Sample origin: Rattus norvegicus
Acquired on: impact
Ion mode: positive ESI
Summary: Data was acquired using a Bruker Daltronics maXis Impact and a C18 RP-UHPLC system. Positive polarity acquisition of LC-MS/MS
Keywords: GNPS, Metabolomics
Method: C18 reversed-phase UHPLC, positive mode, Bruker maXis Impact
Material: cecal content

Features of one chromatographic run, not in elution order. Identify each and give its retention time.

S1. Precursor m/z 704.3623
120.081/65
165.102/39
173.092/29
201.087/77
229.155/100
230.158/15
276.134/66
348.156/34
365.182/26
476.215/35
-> Ion C33H50N7O10+, likely [M+H]+ of C33H49N7O10; structure open. Class: Polypeptides. RT = 4.25 min.
Peaks: m/z 476.215 C22H30N5O7+; m/z 365.182 C17H25N4O5+; m/z 276.134 C14H18N3O3+; m/z 229.155 C11H21N2O3+; m/z 173.092 C7H13N2O3+; m/z 165.102 C9H13N2O+; m/z 120.081 C8H10N+

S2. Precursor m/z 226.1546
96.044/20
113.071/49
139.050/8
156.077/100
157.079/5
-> Ion C11H20N3O2+, likely [M+H]+ of C11H19N3O2; structure open. Class: Diazines. RT = 4.05 min.
Peaks: m/z 156.077 C6H10N3O2+; m/z 139.050 C6H7N2O2+; m/z 113.071 C5H9N2O+; m/z 96.044 C5H6NO+
Structure candidates for C11H19N3O2 [M+H]+, most likely first: CCCC(C)C1(CC)C(=N)NC(O)=NC1=O (0.38); something else (0.62)

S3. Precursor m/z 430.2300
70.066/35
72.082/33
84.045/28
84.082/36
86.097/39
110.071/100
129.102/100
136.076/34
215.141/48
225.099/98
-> Composition C18H32N5O7+; not identified further. This ion alone may not settle the call. RT = 3.47 min.
Peaks: m/z 225.099 C9H13N4O3+; m/z 215.141 C13H17N3+•; m/z 136.076 C8H10NO+; m/z 129.102 C6H13N2O+; m/z 110.071 C5H8N3+; m/z 86.097 C5H12N+; m/z 84.082 C5H10N+; m/z 84.045 C4H6NO+; m/z 70.066 C4H8N+

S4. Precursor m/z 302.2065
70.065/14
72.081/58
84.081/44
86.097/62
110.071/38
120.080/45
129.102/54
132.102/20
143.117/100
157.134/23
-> Ion C14H28N3O4+, likely [M+H]+ of C14H27N3O4; structure open. RT = 3.74 min.
Peaks: m/z 157.134 C8H17N2O+; m/z 143.117 C7H15N2O+; m/z 132.102 C6H14NO2+; m/z 129.102 C6H13N2O+; m/z 120.080 C8H10N+; m/z 110.071 C5H8N3+; m/z 86.097 C5H12N+; m/z 84.081 C5H10N+; m/z 72.081 C4H10N+; m/z 70.065 C4H8N+
Structure candidates for C14H27N3O4 [M+H]+, most likely first: Ala-Val-Leu, CC(C)CC(NC(=O)C(NC(=O)C(C)N)C(C)C)C(=O)O (0.19); Ala-Val-Ile, CCC(C)C(NC(=O)C(NC(=O)C(C)N)C(C)C)C(=O)O (0.11); something else (0.70)

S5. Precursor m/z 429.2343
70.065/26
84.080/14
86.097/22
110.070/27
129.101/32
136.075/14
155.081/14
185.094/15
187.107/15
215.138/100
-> Ion C19H33N4O7+, likely [M+H]+ of C19H32N4O7; structure open. RT = 3.55 min.
Peaks: m/z 215.138 C10H19N2O3+; m/z 187.107 C8H15N2O3+; m/z 185.094 C11H11N3+•; m/z 155.081 C7H11N2O2+; m/z 136.075 C8H10NO+; m/z 129.101 C6H13N2O+; m/z 110.070 C5H8N3+; m/z 86.097 C5H12N+; m/z 84.080 C5H10N+; m/z 70.065 C4H8N+
Structure candidates for C19H32N4O7 [M+H]+, most likely first: CC(C)C(N)C(=O)NC(CC(=O)O)C(=O)N1CCCC1C(=O)NC(C(=O)O)C(C)C (in silico) (0.17); CC(C)C(NC(=O)C1CCCN1C(=O)C(NC(=O)C(N)CC(=O)O)C(C)C)C(=O)O (in silico) (0.03); something else (0.80)

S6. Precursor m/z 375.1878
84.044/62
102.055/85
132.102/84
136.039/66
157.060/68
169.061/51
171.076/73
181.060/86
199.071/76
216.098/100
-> Ion C15H27N4O7+, likely [M+H]+ of C15H26N4O7; structure open. RT = 3.21 min.
Peaks: m/z 216.098 C8H14N3O4+; m/z 199.071 C8H11N2O4+; m/z 181.060 C8H9N2O3+; m/z 171.076 C7H11N2O3+; m/z 169.061 C7H9N2O3+; m/z 157.060 C6H9N2O3+; m/z 136.039 C7H6NO2+; m/z 132.102 C6H14NO2+; m/z 102.055 C4H8NO2+; m/z 84.044 C4H6NO+
Structure candidates for C15H26N4O7 [M+H]+, most likely first: Asn-Glu-Leu, CC(C)CC(NC(=O)C(CCC(=O)O)NC(=O)C(N)CC(N)=O)C(=O)O (0.13); Asn-Glu-Ile, CCC(C)C(NC(=O)C(CCC(=O)O)NC(=O)C(N)CC(N)=O)C(=O)O (0.09); something else (0.78)

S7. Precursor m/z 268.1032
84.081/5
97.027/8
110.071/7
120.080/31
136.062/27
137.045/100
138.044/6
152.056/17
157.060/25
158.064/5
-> Ion C10H14N5O4+, likely [M+H]+ of C10H13N5O4; structure open. Class: Purine nucleosides. RT = 1.22 min.
Peaks: m/z 157.060 C6H9N2O3+; m/z 152.056 C5H6N5O+; m/z 137.045 C5H5N4O+; m/z 120.080 C8H10N+; m/z 110.071 C5H8N3+; m/z 84.081 C5H10N+
Structure candidates for C10H13N5O4 [M+H]+, most likely first: Adenosine, Nc1ncnc2c1ncn2C1OC(CO)C(O)C1O (0.26); something else (0.74)

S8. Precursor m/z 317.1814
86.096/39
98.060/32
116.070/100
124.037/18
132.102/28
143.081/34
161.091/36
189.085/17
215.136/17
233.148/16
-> Ion C13H25N4O5+, likely [M+H]+ of C13H24N4O5; structure open. RT = 2.95 min.
Peaks: m/z 233.148 C10H21N2O4+; m/z 161.091 C6H13N2O3+; m/z 143.081 C6H11N2O2+; m/z 132.102 C6H14NO2+; m/z 116.070 C5H10NO2+; m/z 98.060 C5H8NO+; m/z 86.096 C5H12N+

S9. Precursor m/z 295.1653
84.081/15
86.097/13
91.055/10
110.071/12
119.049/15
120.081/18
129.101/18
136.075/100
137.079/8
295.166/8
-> Formula C15H22N2O4, ion [M+H]+. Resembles H-Tyr-Ile-OH (CCC(C)C(NC(=O)C(N)Cc1ccc(O)cc1)C(=O)O) but not peak for peak; possibly an isomer. Could also be H-Tyr-Leu-OH (CC(C)CC(NC(=O)C(N)Cc1ccc(O)cc1)C(=O)O). (Organic acids and derivatives / Carboxylic acids and derivatives). RT = 3.66 min.
Peaks: m/z 295.166 C15H23N2O4+ precursor; m/z 136.075 C8H10NO+; m/z 129.101 C6H13N2O+; m/z 120.081 C8H10N+; m/z 119.049 C8H7O+; m/z 91.055 C7H7+; m/z 86.097 C5H12N+; m/z 84.081 C5H10N+

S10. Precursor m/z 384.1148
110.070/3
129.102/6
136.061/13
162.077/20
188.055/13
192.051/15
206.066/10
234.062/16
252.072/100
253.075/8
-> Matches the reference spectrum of S-N6-succinyladenosine. Formula C14H17N5O8, ion [M+H]+, structure O=C(O)CC(Nc1ncnc2c1ncn2C1OC(CO)C(O)C1O)C(=O)O. No standard was run, so an isomer is possible. Belongs to Purine nucleosides. RT = 3.26 min.
Peaks: m/z 252.072 C9H10N5O4+ (*n1cnc2c(NC(CC(=O)O)C(=O)O)ncnc21); m/z 162.077 C7H8N5+; m/z 136.061 C5H6N5+ protonated adenine

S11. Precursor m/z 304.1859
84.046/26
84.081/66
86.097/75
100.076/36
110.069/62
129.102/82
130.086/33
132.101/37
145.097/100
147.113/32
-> Ion C13H26N3O5+, likely [M+H]+ of C13H25N3O5; structure open. RT = 3.36 min.
Peaks: m/z 147.113 C6H15N2O2+; m/z 145.097 C6H13N2O2+; m/z 132.101 C6H14NO2+; m/z 130.086 C6H12NO2+; m/z 129.102 C6H13N2O+; m/z 100.076 C5H10NO+; m/z 86.097 C5H12N+; m/z 84.081 C5H10N+
Structure candidates for C13H25N3O5 [M+H]+, most likely first: Thr-Ala-Leu, CC(C)CC(NC(=O)C(C)NC(=O)C(N)C(C)O)C(=O)O (0.07); Thr-Ala-Ile, CCC(C)C(NC(=O)C(C)NC(=O)C(N)C(C)O)C(=O)O (0.06); something else (0.87)

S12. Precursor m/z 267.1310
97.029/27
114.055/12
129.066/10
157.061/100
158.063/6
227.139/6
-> Composition C11H20N2NaO4+; not identified further. This ion alone may not settle the call. RT = 5.11 min.
Peaks: m/z 227.139 C11H19N2O3+; m/z 157.061 C6H9N2O3+; m/z 129.066 C5H9N2O2+; m/z 114.055 C5H8NO2+; m/z 97.029 C5H5O2+

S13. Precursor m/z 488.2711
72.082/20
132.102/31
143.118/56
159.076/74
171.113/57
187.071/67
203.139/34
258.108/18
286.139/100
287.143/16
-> Ion C21H38N5O8+, likely [M+H]+ of C21H37N5O8; structure open. RT = 3.75 min.
Peaks: m/z 286.139 C12H20N3O5+; m/z 258.108 C10H16N3O5+; m/z 203.139 C9H19N2O3+; m/z 187.071 C7H11N2O4+; m/z 171.113 C8H15N2O2+; m/z 159.076 C6H11N2O3+; m/z 143.118 C7H15N2O+; m/z 132.102 C6H14NO2+
Structure candidates for C21H37N5O8 [M+H]+, most likely first: CC(C)CC(NC(=O)C(C)NC(=O)C(CC(=O)O)NC(=O)C(C)NC(=O)C(N)C(C)C)C(=O)O (in silico) (0.08); CCC(C)C(NC(=O)C(C)NC(=O)C(CC(=O)O)NC(=O)C(C)NC(=O)C(N)C(C)C)C(=O)O (in silico) (0.03); something else (0.89)

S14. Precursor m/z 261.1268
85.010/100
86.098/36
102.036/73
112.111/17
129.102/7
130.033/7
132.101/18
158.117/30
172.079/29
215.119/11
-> Ion C11H21N2O3S+, likely [M+H]+ of C11H20N2O3S; structure open. Class: Carboxylic acids and derivatives. RT = 4.01 min.
Peaks: m/z 172.079 C8H14NOS+; m/z 158.117 C8H16NO2+; m/z 129.102 C6H13N2O+; m/z 112.111 C7H14N+; m/z 102.036 C4H8NS+; m/z 85.010 C4H5S+

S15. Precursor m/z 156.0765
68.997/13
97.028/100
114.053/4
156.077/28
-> Ion C6H10N3O2+, likely [M+H]+ of C6H9N3O2; structure open. RT = 4.45 min.
Peaks: m/z 156.077 C6H10N3O2+ precursor; m/z 97.028 C5H5O2+; m/z 68.997 C3HO2+

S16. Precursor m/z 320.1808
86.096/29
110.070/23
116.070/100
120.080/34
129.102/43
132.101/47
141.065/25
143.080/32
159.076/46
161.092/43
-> Ion C13H26N3O6+, likely [M+H]+ of C13H25N3O6; structure open. RT = 3.19 min.
Peaks: m/z 161.092 C6H13N2O3+; m/z 159.076 C6H11N2O3+; m/z 143.080 C6H11N2O2+; m/z 141.065 C6H9N2O2+; m/z 132.101 C6H14NO2+; m/z 129.102 C6H13N2O+; m/z 120.080 C8H10N+; m/z 116.070 C5H10NO2+; m/z 110.070 C5H8N3+; m/z 86.096 C5H12N+
Structure candidates for C13H25N3O6 [M+H]+, most likely first: Ser-Thr-Ile, CCC(C)C(NC(=O)C(NC(=O)C(N)CO)C(C)O)C(=O)O (0.08); Ser-Thr-Leu, CC(C)CC(NC(=O)C(NC(=O)C(N)CO)C(C)O)C(=O)O (0.03); something else (0.89)

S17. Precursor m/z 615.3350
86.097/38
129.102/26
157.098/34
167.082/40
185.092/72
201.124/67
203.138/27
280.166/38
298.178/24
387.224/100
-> Ion C27H47N6O10+, likely [M+H]+ of C27H46N6O10; structure open. Class: Polypeptides. RT = 4.15 min.
Peaks: m/z 280.166 C14H22N3O3+; m/z 203.138 C9H19N2O3+; m/z 201.124 C9H17N2O3+; m/z 185.092 C8H13N2O3+; m/z 167.082 C8H11N2O2+; m/z 157.098 C7H13N2O2+; m/z 129.102 C6H13N2O+; m/z 86.097 C5H12N+

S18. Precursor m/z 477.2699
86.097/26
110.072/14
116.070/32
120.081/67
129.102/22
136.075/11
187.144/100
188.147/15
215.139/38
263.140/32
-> Ion C24H37N4O6+, likely [M+H]+ of C24H36N4O6; structure open. Class: Polypeptides. RT = 4.28 min.
Peaks: m/z 263.140 C14H19N2O3+; m/z 215.139 C10H19N2O3+; m/z 187.144 C9H19N2O2+; m/z 136.075 C8H10NO+; m/z 129.102 C6H13N2O+; m/z 120.081 C8H10N+; m/z 116.070 C5H10NO2+; m/z 110.072 C5H8N3+; m/z 86.097 C5H12N+
Structure candidates for C24H36N4O6 [M+H]+, most likely first: CC(C)CC(NC(=O)C(N)C(C)O)C(=O)NC(Cc1ccccc1)C(=O)N1CCCC1C(=O)O (in silico) (0.10); CCC(C)C(NC(=O)C(N)C(C)O)C(=O)NC(Cc1ccccc1)C(=O)N1CCCC1C(=O)O (in silico) (0.08); something else (0.82)

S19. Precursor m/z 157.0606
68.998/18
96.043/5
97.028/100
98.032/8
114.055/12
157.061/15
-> Composition C6H9N2O3+; not identified further. Class: Diazines. May be an in-source fragment. RT = 5.01 min.
Peaks: m/z 157.061 C6H9N2O3+ precursor; m/z 114.055 C5H8NO2+; m/z 97.028 C5H5O2+; m/z 68.998 C3HO2+

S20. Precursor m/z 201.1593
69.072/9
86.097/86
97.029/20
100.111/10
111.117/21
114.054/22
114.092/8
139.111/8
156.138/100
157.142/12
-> Composition C10H21N2O2+; not identified further. RT = 4.14 min.
Peaks: m/z 156.138 C9H18NO+; m/z 139.111 C9H15O+; m/z 114.092 C6H12NO+; m/z 114.054 C5H8NO2+; m/z 111.117 C8H15+; m/z 100.111 C6H14N+; m/z 97.029 C5H5O2+

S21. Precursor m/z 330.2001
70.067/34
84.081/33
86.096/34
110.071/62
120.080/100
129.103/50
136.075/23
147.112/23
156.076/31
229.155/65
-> Ion C15H28N3O5+, likely [M+H]+ of C15H27N3O5; structure open. RT = 3.55 min.
Peaks: m/z 229.155 C11H21N2O3+; m/z 156.076 C6H10N3O2+; m/z 147.112 C6H15N2O2+; m/z 136.075 C8H10NO+; m/z 129.103 C6H13N2O+; m/z 120.080 C8H10N+; m/z 110.071 C5H8N3+; m/z 86.096 C5H12N+; m/z 84.081 C5H10N+
Structure candidates for C15H27N3O5 [M+H]+, most likely first: Thr-Pro-Ile, CCC(C)C(NC(=O)C1CCCN1C(=O)C(N)C(C)O)C(=O)O (0.14); Thr-Pro-Leu, CC(C)CC(NC(=O)C1CCCN1C(=O)C(N)C(C)O)C(=O)O (0.07); something else (0.79)

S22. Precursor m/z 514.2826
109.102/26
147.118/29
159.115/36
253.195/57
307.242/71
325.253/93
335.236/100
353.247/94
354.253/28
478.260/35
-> Ion C26H44NO7S+, likely [M+H]+ of C26H43NO7S; structure open. Class: Steroids and steroid derivatives. RT = 4.88 min.
Peaks: m/z 478.260 C26H40NO5S+; m/z 353.247 C24H33O2+; m/z 335.236 C24H31O+; m/z 325.253 C23H33O+; m/z 307.242 C23H31+; m/z 253.195 C19H25+; m/z 109.102 C8H13+
Structure candidates for C26H43NO7S [M+H]+, most likely first: CC(=CCC(=O)NCCS(=O)(=O)O)C1CCC2C3C(O)C(O)C4CC(O)CCC4(C)C3CCC12C (in silico) (0.20); CC(C=CC(=O)NCCS(=O)(=O)O)C1CCC2C3C(O)CC4CC(O)CCC4(C)C3CC(O)C12C (in silico) (0.03); something else (0.77)

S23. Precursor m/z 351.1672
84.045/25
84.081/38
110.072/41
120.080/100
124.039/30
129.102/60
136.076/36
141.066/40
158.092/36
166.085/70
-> Ion C16H23N4O5+, likely [M+H]+ of C16H22N4O5; structure open. RT = 3.46 min.
Peaks: m/z 166.085 C9H12NO2+; m/z 158.092 C6H12N3O2+; m/z 141.066 C6H9N2O2+; m/z 136.076 C8H10NO+; m/z 129.102 C6H13N2O+; m/z 124.039 C6H6NO2+; m/z 120.080 C8H10N+; m/z 110.072 C5H8N3+; m/z 84.081 C5H10N+; m/z 84.045 C4H6NO+
Structure candidates for C16H22N4O5 [M+H]+, most likely first: Asn-Ala-Phe, CC(NC(=O)C(N)CC(N)=O)C(=O)NC(Cc1ccccc1)C(=O)O (0.16); Ala-Asn-Phe, CC(N)C(=O)NC(CC(N)=O)C(=O)NC(Cc1ccccc1)C(=O)O (0.03); something else (0.81)

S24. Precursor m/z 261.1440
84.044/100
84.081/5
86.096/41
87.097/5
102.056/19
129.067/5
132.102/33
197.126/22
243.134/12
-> Ion C11H21N2O5+, likely [M+H]+ of C11H20N2O5; structure open. Class: Carboxylic acids and derivatives. RT = 1.85 min.
Peaks: m/z 243.134 C11H19N2O4+; m/z 132.102 C6H14NO2+; m/z 86.096 C5H12N+; m/z 84.081 C5H10N+; m/z 84.044 C4H6NO+
Structure candidates for C11H20N2O5 [M+H]+, most likely first: Glu-Leu, CC(C)CC(NC(=O)C(N)CCC(=O)O)C(=O)O (0.50); glutamylisoleucine, CCC(C)C(NC(=O)C(N)CCC(=O)O)C(=O)O (0.04); something else (0.46)

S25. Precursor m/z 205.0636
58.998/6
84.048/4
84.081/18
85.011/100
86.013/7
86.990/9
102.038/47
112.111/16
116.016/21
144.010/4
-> Ion C7H13N2O3S+, likely [M+H]+ of C7H12N2O3S; structure open. Class: Carboxylic acids and derivatives. RT = 0.54 min.
Peaks: m/z 116.016 C4H6NOS+; m/z 102.038 C4H8NS+; m/z 86.990 C3H3OS+; m/z 85.011 C4H5S+; m/z 84.081 C5H10N+
Structure candidates for C7H12N2O3S [M+H]+, most likely first: C=CSCC(N)C(=O)NCC(=O)O (in silico) (0.18); 2-[(2-methyl-1,3-thiazolidine-4-carbonyl)amino]acetic acid, CC1NC(C(=O)NCC(=O)O)CS1 (0.06); something else (0.76)

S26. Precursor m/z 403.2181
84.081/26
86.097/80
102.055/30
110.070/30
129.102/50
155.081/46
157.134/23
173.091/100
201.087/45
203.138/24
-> Ion C17H31N4O7+, likely [M+H]+ of C17H30N4O7; structure open. RT = 3.38 min.
Peaks: m/z 203.138 C9H19N2O3+; m/z 201.087 C8H13N2O4+; m/z 173.091 C7H13N2O3+; m/z 157.134 C8H17N2O+; m/z 155.081 C7H11N2O2+; m/z 129.102 C6H13N2O+; m/z 110.070 C5H8N3+; m/z 102.055 C4H8NO2+; m/z 86.097 C5H12N+; m/z 84.081 C5H10N+

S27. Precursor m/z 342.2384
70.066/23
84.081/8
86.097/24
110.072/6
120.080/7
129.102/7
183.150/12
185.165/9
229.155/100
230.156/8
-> Level 3: C17H31N3O4 | [M+H]+ | diprotin A or isomer | CCC(C)C(N)C(=O)N1CCCC1C(=O)NC(C(=O)O)C(C)CC. (Carboxylic acids and derivatives). RT = 4.07 min.
Peaks: m/z 229.155 C11H21N2O3+; m/z 183.150 C10H19N2O+; m/z 129.102 C6H13N2O+; m/z 86.097 C5H12N+; m/z 84.081 C5H10N+; m/z 70.066 C4H8N+

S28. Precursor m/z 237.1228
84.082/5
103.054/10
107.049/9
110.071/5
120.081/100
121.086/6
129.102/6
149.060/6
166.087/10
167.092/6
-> Ion C12H17N2O3+, likely [M+H]+ of C12H16N2O3; structure open. Class: Carboxylic acids and derivatives. RT = 3.02 min.
Peaks: m/z 166.087 C9H12NO2+; m/z 149.060 C9H9O2+; m/z 129.102 C6H13N2O+; m/z 120.081 C8H10N+; m/z 107.049 C7H7O+; m/z 103.054 C8H7+
Structure candidates for C12H16N2O3 [M+H]+, most likely first: 2-(ethylcarbamoylamino)-3-phenylpropanoic acid, CCNC(=O)NC(Cc1ccccc1)C(=O)O (0.14); Ala-phe, CC(N)C(=O)NC(Cc1ccccc1)C(=O)O (0.11); beta-Ala-Phe, NCCC(=O)NC(Cc1ccccc1)C(=O)O (0.05); something else (0.70)

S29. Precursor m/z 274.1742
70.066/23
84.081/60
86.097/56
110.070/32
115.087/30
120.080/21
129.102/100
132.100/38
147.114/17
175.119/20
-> Ion C12H24N3O4+, likely [M+H]+ of C12H23N3O4; structure open. RT = 3.30 min.
Peaks: m/z 129.102 C6H13N2O+; m/z 120.080 C8H10N+; m/z 115.087 C5H11N2O+; m/z 86.097 C5H12N+; m/z 84.081 C5H10N+

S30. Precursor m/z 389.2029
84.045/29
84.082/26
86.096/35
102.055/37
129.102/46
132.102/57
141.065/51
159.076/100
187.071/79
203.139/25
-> Ion C16H29N4O7+, likely [M+H]+ of C16H28N4O7; structure open. RT = 3.43 min.
Peaks: m/z 203.139 C9H19N2O3+; m/z 187.071 C7H11N2O4+; m/z 159.076 C6H11N2O3+; m/z 141.065 C6H9N2O2+; m/z 132.102 C6H14NO2+; m/z 129.102 C6H13N2O+; m/z 102.055 C4H8NO2+; m/z 86.096 C5H12N+; m/z 84.082 C5H10N+; m/z 84.045 C4H6NO+
